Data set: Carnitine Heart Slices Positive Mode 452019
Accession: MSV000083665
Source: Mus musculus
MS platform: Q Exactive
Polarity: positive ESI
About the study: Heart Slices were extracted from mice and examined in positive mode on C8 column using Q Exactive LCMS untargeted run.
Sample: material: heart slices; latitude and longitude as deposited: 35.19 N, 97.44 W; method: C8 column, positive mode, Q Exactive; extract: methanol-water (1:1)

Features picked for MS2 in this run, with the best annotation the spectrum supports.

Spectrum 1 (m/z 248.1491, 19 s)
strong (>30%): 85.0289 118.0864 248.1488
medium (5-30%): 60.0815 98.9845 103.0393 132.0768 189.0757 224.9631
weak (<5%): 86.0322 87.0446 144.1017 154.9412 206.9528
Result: acylcarnitine; CAR 4:0;O; C11H21NO5; [M+H]+.
Assigned peaks: 60.0815 C3H10N+; 85.0289 C4H5O2+; 103.0393 C4H7O3+; 118.0864 C5H12NO2+; 189.0757 C8H13O5+ loss of C3H9N; 248.1488 C11H22NO5+ precursor

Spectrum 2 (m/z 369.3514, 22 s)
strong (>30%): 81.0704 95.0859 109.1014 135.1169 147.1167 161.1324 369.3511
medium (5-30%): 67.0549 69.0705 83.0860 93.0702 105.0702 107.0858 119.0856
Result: Ion formula C27H45+; adduct and structure open. Class: Steroids and steroid derivatives.
Assigned peaks: 67.0549 C5H7+; 69.0705 C5H9+; 81.0704 C6H9+; 83.0860 C6H11+; 93.0702 C7H9+; 95.0859 C7H11+; 105.0702 C8H9+; 107.0858 C8H11+; 109.1014 C8H13+; 119.0856 C9H11+; 135.1169 C10H15+; 147.1167 C11H15+; 161.1324 C12H17+; 369.3511 C27H45+ precursor

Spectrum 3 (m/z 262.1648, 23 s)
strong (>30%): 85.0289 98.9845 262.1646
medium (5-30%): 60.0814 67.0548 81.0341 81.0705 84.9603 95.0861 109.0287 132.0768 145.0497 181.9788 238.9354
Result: acylcarnitine; CAR 5:0;O; C12H23NO5; [M+H]+.
Assigned peaks: 60.0814 C3H10N+; 67.0548 C5H7+; 81.0341 C5H5O+; 81.0705 C6H9+; 85.0289 C4H5O2+; 95.0861 C7H11+; 109.0287 C6H5O2+; 145.0497 C6H9O4+; 262.1646 C12H24NO5+ precursor
